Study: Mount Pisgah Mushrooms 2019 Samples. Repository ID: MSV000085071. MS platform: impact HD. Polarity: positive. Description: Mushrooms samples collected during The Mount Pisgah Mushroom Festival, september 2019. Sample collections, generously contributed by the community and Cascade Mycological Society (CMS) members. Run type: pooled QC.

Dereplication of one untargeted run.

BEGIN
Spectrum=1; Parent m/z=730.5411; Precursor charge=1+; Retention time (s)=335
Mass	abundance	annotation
728.5793	3
728.4672	4
727.4657	11
611.4639	4
591.5278	5
590.5189	40
589.5181	100	C38H69O4+
530.3865	6
529.3852	12	C26H58O8P+
490.3615	3
489.3551	6
473.1909	13
455.1832	4
351.2448	7
335.2477	4
261.2045	8
245.2075	5
184.0560	12
173.1101	3
161.1085	4
137.1113	4
135.0932	5
123.0919	3
109.0745	9
95.0573	6
81.0409	3
END
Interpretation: phosphatidylethanolamine; PE 35:2; C40H76NO8P; [M+H]+. Sum composition; the individual chains are not resolved.

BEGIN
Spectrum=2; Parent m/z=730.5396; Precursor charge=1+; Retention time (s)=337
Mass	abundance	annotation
727.4647	9
629.4811	5
611.4640	5
592.5253	4
591.5253	9
590.5225	59
589.5166	100	C38H69O4+
530.3901	8
529.3859	21	C26H58O8P+
491.3528	4
490.3512	7
489.3527	10
473.1911	7
337.2670	9
335.2472	4
317.2387	7
269.1605	7
262.2137	4
261.2073	4	C14H29O4+
253.2401	5
243.1962	8	C14H27O3+
184.0532	9
175.1304	6
147.0942	6
135.0940	8
109.0747	5
93.0421	4
81.0400	7
END
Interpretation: PE 35:2, C40H76NO8P, [M+H]+; phosphatidylethanolamine by its class-specific fragments. Only the total of carbons and double bonds is known.

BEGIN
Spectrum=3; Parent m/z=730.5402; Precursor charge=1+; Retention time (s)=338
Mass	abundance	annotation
728.5777	6
728.4602	4
728.4277	4
727.4641	7
630.4767	4
599.4992	5
591.5188	6
590.5198	49
589.5176	100	C38H69O4+
530.3922	4
529.3970	7
490.3546	7
489.3529	12
473.1931	11
339.2789	4
327.2739	5
306.2757	5
267.2357	4
261.2112	4
229.1283	9
185.0599	4
184.0544	10
175.1281	5
149.1132	4
147.0929	6
135.0891	5
123.0905	10
109.0735	8
97.0739	4
93.0409	3
81.0399	4
67.0209	4
END
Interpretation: Fragments are those of a phosphatidylethanolamine. Mass fits PE 35:2, C40H76NO8P, as [M+H]+. Only the total of carbons and double bonds is known.

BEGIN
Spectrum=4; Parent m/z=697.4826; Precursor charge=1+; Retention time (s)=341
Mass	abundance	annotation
602.5120	4
601.5150	15
600.5063	50
599.5023	100	C39H67O4+ (H3PO4 lost)
338.2690	5
337.2625	25
319.2552	3
264.2244	5
263.2230	34	C14H31O4+
246.2200	3
245.2118	6	C14H29O3+
189.1449	3
175.1267	4
163.1264	4
161.1111	6
154.9882	6
135.0917	4
123.0908	7
121.0761	4
109.0737	7
107.0575	6
95.0569	7
93.0405	5
81.0394	7
END
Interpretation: Likely formula C39H69O8P ([M+H]+, ion C39H70O8P+). Class: Glycerophospholipids.

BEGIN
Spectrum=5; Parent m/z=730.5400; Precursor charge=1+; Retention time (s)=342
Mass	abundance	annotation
727.4584	5
592.5253	3
591.5211	6
590.5224	47
589.5169	100	C38H69O4+
531.3978	4
529.3936	5
490.3555	5
473.1901	11
337.2735	4
306.2673	6
263.2220	7	C14H31O4+
253.2482	5
184.0556	7
161.1115	4
135.0893	3
109.0736	7
95.0586	4
END
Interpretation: [M+H]+ of PE 35:2, C40H76NO8P (rule-based lipid annotation). Only the total of carbons and double bonds is known.

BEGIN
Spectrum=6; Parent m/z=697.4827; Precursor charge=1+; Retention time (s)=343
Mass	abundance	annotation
602.5170	4
601.5104	13
600.5072	42
599.5029	100	C39H67O4+ (H3PO4 lost)
597.4852	4	C39H65O4+ (H5O4P lost)
337.2629	15
264.2242	4
263.2242	16
245.2112	5	C14H29O3+
175.1266	5
154.9890	6	C6H4O3P+
137.1076	6
135.0913	3
123.0903	4
121.0754	5
109.0739	8
95.0570	7
81.0395	5
END
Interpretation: Likely formula C39H69O8P ([M+H]+, ion C39H70O8P+). Class: Glycerophospholipids.

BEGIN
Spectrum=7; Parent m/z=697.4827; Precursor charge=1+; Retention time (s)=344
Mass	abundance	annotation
602.5129	3
601.5134	15
600.5068	43
599.5031	100	C39H67O4+ (H3PO4 lost)
338.2699	3
337.2633	17
264.2239	3
263.2228	18	C14H31O4+
245.2100	8	C14H29O3+
175.1270	4
173.0033	3
163.1256	5
161.1114	6
154.9873	8
147.0927	5
137.1078	5
135.0923	6
123.0923	5
109.0740	5
95.0567	9
93.0412	4
81.0392	7
END
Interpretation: Likely formula C39H69O8P ([M+H]+, ion C39H70O8P+). Class: Glycerophospholipids.

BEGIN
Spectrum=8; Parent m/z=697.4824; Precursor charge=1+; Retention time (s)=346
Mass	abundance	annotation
602.5182	5
601.5140	14
600.5081	49
599.5033	100	C39H67O4+ (H3PO4 lost)
338.2689	6
337.2632	20
264.2290	6
263.2223	21	C14H31O4+
245.2110	8	C14H29O3+
163.1289	4
161.1128	3
154.9883	5	C6H4O3P+
149.1094	4
147.0932	4
137.1097	6
135.0924	5
133.0771	3
123.0898	7
121.0751	5
119.0586	4
109.0733	9
97.0714	4
95.0565	10
END
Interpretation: Likely formula C39H69O8P ([M+H]+, ion C39H70O8P+). Class: Glycerophospholipids.

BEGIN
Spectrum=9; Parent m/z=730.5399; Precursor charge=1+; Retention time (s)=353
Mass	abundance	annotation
727.4608	5
591.5241	10
590.5207	55
589.5174	100	C38H69O4+
491.3681	3
473.1954	9
337.2620	4
327.2766	4
306.2666	3
263.2209	5	C14H31O4+
253.2417	4
184.0509	4
95.0562	5
END
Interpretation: PE 35:2, C40H76NO8P, [M+H]+; phosphatidylethanolamine by its class-specific fragments.

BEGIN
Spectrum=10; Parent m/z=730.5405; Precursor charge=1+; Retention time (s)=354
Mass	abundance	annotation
591.5223	11
590.5214	55
589.5184	100	C38H69O4+
473.1918	4
337.2659	3
306.2685	5
263.2239	4
253.2368	4
184.0524	4
147.0923	3
97.0742	4
95.0556	4
81.0388	7
END
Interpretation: phosphatidylethanolamine; PE 35:2; C40H76NO8P; [M+H]+.

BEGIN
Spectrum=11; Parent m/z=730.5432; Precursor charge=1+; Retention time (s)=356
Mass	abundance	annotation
727.4718	5
591.5284	11
590.5220	49
589.5187	100	C38H69O4+
306.2648	7	C16H36NO4+
253.2396	6
184.0548	7
123.0925	5
109.0735	3
95.0577	5
END
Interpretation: Level 3: PE 35:2 | C40H76NO8P | [M+H]+.

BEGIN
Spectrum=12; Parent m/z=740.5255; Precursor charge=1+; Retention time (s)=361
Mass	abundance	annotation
601.5109	10
600.5055	46
599.5029	100	C39H67O4+
461.1999	4
337.2634	6
306.2675	7
263.2224	9	C14H31O4+
123.0915	4
109.0743	4
95.0569	4
END
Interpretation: phosphatidylethanolamine; PE 36:4; C41H74NO8P; [M+H]+.

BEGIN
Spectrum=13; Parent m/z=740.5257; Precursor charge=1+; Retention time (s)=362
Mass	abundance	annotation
601.5115	12
600.5057	53
599.5036	100	C39H67O4+
461.1974	4
337.2645	7
306.2681	6
263.2231	9	C14H31O4+
123.0914	4
109.0740	3
95.0567	4
END
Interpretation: [M+H]+ of PE 36:4, C41H74NO8P (rule-based lipid annotation). Only the total of carbons and double bonds is known.

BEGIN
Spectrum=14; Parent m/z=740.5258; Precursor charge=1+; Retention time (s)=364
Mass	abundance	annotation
601.5109	12
600.5056	50
599.5027	100	C39H67O4+
461.1983	4
337.2634	7
306.2679	7
263.2231	8	C14H31O4+
123.0909	4
109.0741	4
95.0572	4
81.0394	4
END
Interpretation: PE 36:4, C41H74NO8P, [M+H]+; phosphatidylethanolamine by its class-specific fragments.

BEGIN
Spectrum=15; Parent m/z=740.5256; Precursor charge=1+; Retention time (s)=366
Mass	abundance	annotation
601.5101	12
600.5061	47
599.5031	100	C39H67O4+
461.1997	4
337.2643	6
306.2683	8
263.2231	10	C14H31O4+
123.0909	4
109.0734	3
95.0565	5
END
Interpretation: [M+H]+ of PE 36:4, C41H74NO8P (rule-based lipid annotation).

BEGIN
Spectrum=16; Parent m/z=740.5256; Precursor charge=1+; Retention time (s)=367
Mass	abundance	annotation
601.5096	12
600.5068	47
599.5026	100	C39H67O4+
461.1984	5
337.2634	6
306.2684	7
263.2227	9	C14H31O4+
123.0906	4
95.0570	3
81.0389	3
END
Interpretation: Fragments are those of a phosphatidylethanolamine. Mass fits PE 36:4, C41H74NO8P, as [M+H]+.

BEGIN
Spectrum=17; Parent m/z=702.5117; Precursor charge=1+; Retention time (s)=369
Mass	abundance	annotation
603.5295	8
602.5206	33
601.5130	66
600.5081	4
599.4985	4
565.5070	3
563.4942	17
562.4908	44
561.4849	100	C36H65O4+
340.2794	4
339.2743	4
338.2687	9	C20H36NO3+
337.2587	6
319.2499	4
306.2652	10	C16H36NO4+
299.2434	4
265.2322	4
264.2248	7
263.2232	14	C17H29NO+•
245.2130	6
225.2032	7
172.9998	5	C6H6O4P+
163.1272	4
155.9901	4
154.9888	8	C6H4O3P+
151.1243	5
147.0910	4
135.0917	6
133.0768	5
123.0921	11
121.0750	5
109.0731	10
95.0560	10
93.0419	3
81.0391	6
END
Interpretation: PE 33:2, C38H72NO8P, [M+H]+; phosphatidylethanolamine by its class-specific fragments.

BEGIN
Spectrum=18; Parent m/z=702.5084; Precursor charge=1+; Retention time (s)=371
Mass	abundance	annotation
604.5347	4
603.5330	13
602.5190	24
601.5123	71
600.5011	5	C38H66NO4+
599.5045	4
564.5128	3
563.4932	17
562.4893	38
561.4852	100	C36H65O4+
339.2784	6
337.2643	8
306.2679	3
299.2464	7
265.2294	6
264.2252	5
263.2245	16	C17H29NO+•
246.2139	5
245.2101	4
225.2063	7
161.1095	6
151.1255	3
137.1091	4
125.1077	3
123.0912	6
121.0753	7
109.0742	8
97.0726	4
95.0555	7
85.0707	5
81.0388	4
END
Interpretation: PE 33:2, C38H72NO8P, [M+H]+; phosphatidylethanolamine by its class-specific fragments.
